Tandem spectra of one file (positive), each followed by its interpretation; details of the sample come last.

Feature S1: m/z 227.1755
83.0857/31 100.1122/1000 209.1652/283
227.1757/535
Composition C12H23N2O2+; not identified further. Estimated probability 1.00. Observed at 12.9 min.
Peaks: 100.1122 C6H14N+; 209.1652 C12H21N2O+ (loss of H2O); 227.1757 C12H23N2O2+ (precursor)

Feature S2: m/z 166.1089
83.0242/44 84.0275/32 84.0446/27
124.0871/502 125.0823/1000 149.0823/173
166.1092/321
Composition C7H12N5+; not identified further. Estimated probability 1.00. Observed at 12.9 min.
Peaks: 124.0871 C6H10N3+ (loss of CH2N2); 125.0823 C5H9N4+ (loss of C2H3N); 149.0823 C7H9N4+ (loss of NH3); 166.1092 C7H12N5+ (precursor)

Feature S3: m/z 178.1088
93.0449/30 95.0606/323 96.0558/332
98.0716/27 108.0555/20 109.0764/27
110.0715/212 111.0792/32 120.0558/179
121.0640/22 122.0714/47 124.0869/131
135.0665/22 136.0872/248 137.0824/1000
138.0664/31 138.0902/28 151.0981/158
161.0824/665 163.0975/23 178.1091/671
Composition C8H12N5+; not identified further. Estimated probability 1.00. Observed at 13.0 min.
Peaks: 95.0606 C5H7N2+ (loss of C3H5N3); 96.0558 C4H6N3+ (loss of C4H6N2); 110.0715 C5H8N3+ (loss of C3H4N2); 120.0558 C6H6N3+ (loss of C2H6N2); 122.0714 C6H8N3+ (loss of C2H4N2); 124.0869 C6H10N3+ (loss of C2H2N2); 136.0872 C7H10N3+ (loss of CH2N2); 137.0824 C6H9N4+ (loss of C2H3N); 151.0981 C7H11N4+ (loss of HCN); 161.0824 C8H9N4+ (loss of NH3); 178.1091 C8H12N5+ (precursor)

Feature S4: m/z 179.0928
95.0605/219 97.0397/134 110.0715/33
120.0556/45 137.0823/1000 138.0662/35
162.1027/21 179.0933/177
Composition C8H11N4O+; not identified further. Estimated probability 0.96. Observed at 13.0 min.
Peaks: 95.0605 C5H7N2+ (loss of C3H4N2O); 97.0397 C4H5N2O+ (loss of C4H6N2); 120.0556 C6H6N3+ (loss of C2H5NO); 137.0823 C6H9N4+ (loss of C2H2O); 179.0933 C8H11N4O+ (precursor)

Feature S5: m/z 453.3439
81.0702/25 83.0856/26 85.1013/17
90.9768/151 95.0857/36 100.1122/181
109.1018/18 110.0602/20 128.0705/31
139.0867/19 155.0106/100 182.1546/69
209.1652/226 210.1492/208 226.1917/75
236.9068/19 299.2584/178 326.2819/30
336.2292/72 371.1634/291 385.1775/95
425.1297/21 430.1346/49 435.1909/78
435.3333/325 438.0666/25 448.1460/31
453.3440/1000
Composition C24H45N4O4+; not identified further. Likely class: Lactams. Estimated probability 0.95. Observed at 13.0 min.
Peaks: 81.0702 C6H9+; 83.0856 C6H11+; 85.1013 C6H13+; 95.0857 C7H11+; 100.1122 C6H14N+; 109.1018 C8H13+; 110.0602 C6H8NO+; 128.0705 C6H10NO2+; 139.0867 C7H11N2O+; 182.1546 C11H20NO+; 209.1652 C12H21N2O+; 210.1492 C12H20NO2+; 226.1917 C12H24N3O+; 299.2584 C18H35O3+; 336.2292 C18H30N3O3+; 435.3333 C24H43N4O3+ (loss of H2O); 453.3440 C24H45N4O4+ (precursor)

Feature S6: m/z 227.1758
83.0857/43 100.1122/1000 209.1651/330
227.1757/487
Composition C12H23N2O2+; not identified further. Estimated probability 1.00. Observed at 13.1 min.
Peaks: 83.0857 C6H11+; 100.1122 C6H14N+; 209.1651 C12H21N2O+ (loss of H2O); 227.1757 C12H23N2O2+ (precursor)

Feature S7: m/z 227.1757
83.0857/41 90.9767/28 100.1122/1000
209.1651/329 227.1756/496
Composition C12H23N2O2+; not identified further. Estimated probability 1.00. Observed at 13.2 min.
Peaks: 83.0857 C6H11+; 100.1122 C6H14N+; 209.1651 C12H21N2O+ (loss of H2O); 227.1756 C12H23N2O2+ (precursor)

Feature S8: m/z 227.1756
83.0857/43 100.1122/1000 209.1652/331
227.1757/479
Composition C12H23N2O2+; not identified further. Estimated probability 1.00. Observed at 13.3 min.
Peaks: 83.0857 C6H11+; 100.1122 C6H14N+; 209.1652 C12H21N2O+ (loss of H2O); 227.1757 C12H23N2O2+ (precursor)

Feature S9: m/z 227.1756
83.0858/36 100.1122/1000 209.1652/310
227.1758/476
Composition C12H23N2O2+; not identified further. Estimated probability 1.00. Observed at 13.4 min.
Peaks: 100.1122 C6H14N+; 209.1652 C12H21N2O+ (loss of H2O); 227.1758 C12H23N2O2+ (precursor)

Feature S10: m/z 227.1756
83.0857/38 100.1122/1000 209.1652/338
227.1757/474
Composition C12H23N2O2+; not identified further. Estimated probability 1.00. Observed at 13.4 min.
Peaks: 100.1122 C6H14N+; 209.1652 C12H21N2O+ (loss of H2O); 227.1757 C12H23N2O2+ (precursor)

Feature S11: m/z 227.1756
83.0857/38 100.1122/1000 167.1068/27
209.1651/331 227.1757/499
Composition C12H23N2O2+; not identified further. Estimated probability 1.00. Observed at 13.5 min.
Peaks: 100.1122 C6H14N+; 209.1651 C12H21N2O+ (loss of H2O); 227.1757 C12H23N2O2+ (precursor)

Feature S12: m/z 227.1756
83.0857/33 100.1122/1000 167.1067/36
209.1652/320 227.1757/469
Composition C12H23N2O2+; not identified further. Estimated probability 1.00. Observed at 13.6 min.
Peaks: 100.1122 C6H14N+; 209.1652 C12H21N2O+ (loss of H2O); 227.1757 C12H23N2O2+ (precursor)

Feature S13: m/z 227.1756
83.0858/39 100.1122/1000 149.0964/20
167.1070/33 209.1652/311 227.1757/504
Composition C12H23N2O2+; not identified further. Estimated probability 1.00. Observed at 13.7 min.
Peaks: 100.1122 C6H14N+; 209.1652 C12H21N2O+ (loss of H2O); 227.1757 C12H23N2O2+ (precursor)

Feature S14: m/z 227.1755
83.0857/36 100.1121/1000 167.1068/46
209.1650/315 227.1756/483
Composition C12H23N2O2+; not identified further. Estimated probability 1.00. Observed at 13.8 min.
Peaks: 100.1121 C6H14N+; 167.1068 C10H15O2+ (loss of C2H8N2); 209.1650 C12H21N2O+ (loss of H2O); 227.1756 C12H23N2O2+ (precursor)

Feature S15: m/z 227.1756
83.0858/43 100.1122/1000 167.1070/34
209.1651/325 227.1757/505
Composition C12H23N2O2+; not identified further. Estimated probability 1.00. Observed at 13.9 min.
Peaks: 83.0858 C6H11+; 100.1122 C6H14N+; 209.1651 C12H21N2O+ (loss of H2O); 227.1757 C12H23N2O2+ (precursor)

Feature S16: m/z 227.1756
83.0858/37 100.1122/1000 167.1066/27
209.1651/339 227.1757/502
Composition C12H23N2O2+; not identified further. Estimated probability 1.00. Observed at 14.0 min.
Peaks: 100.1122 C6H14N+; 209.1651 C12H21N2O+ (loss of H2O); 227.1757 C12H23N2O2+ (precursor)

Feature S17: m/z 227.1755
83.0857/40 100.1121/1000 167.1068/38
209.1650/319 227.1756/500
Composition C12H23N2O2+; not identified further. Estimated probability 1.00. Observed at 14.1 min.
Peaks: 83.0857 C6H11+; 100.1121 C6H14N+; 209.1650 C12H21N2O+ (loss of H2O); 227.1756 C12H23N2O2+ (precursor)

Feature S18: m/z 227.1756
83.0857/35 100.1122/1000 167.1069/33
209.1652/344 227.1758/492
Composition C12H23N2O2+; not identified further. Estimated probability 1.00. Observed at 14.1 min.
Peaks: 100.1122 C6H14N+; 209.1652 C12H21N2O+ (loss of H2O); 227.1758 C12H23N2O2+ (precursor)

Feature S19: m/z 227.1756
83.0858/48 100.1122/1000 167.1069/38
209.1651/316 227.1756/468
Composition C12H23N2O2+; not identified further. Estimated probability 1.00. Observed at 14.2 min.
Peaks: 83.0858 C6H11+; 100.1122 C6H14N+; 209.1651 C12H21N2O+ (loss of H2O); 227.1756 C12H23N2O2+ (precursor)

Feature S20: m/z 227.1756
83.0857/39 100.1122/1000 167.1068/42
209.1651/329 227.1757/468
Composition C12H23N2O2+; not identified further. Estimated probability 1.00. Observed at 14.3 min.
Peaks: 100.1122 C6H14N+; 167.1068 C10H15O2+ (loss of C2H8N2); 209.1651 C12H21N2O+ (loss of H2O); 227.1757 C12H23N2O2+ (precursor)

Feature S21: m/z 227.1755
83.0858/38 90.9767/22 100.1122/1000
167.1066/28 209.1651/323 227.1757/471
Composition C12H23N2O2+; not identified further. Estimated probability 1.00. Observed at 14.4 min.
Peaks: 100.1122 C6H14N+; 209.1651 C12H21N2O+ (loss of H2O); 227.1757 C12H23N2O2+ (precursor)

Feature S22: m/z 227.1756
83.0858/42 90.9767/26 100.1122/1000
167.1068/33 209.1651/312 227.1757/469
Composition C12H23N2O2+; not identified further. Estimated probability 1.00. Observed at 14.5 min.
Peaks: 83.0858 C6H11+; 100.1122 C6H14N+; 209.1651 C12H21N2O+ (loss of H2O); 227.1757 C12H23N2O2+ (precursor)

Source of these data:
Source given for the study: Ocean Environmental Samples
MS platform: Q Exactive
This injection: method: Q Exactive
Title: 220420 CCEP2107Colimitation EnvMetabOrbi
Tags: Ocean
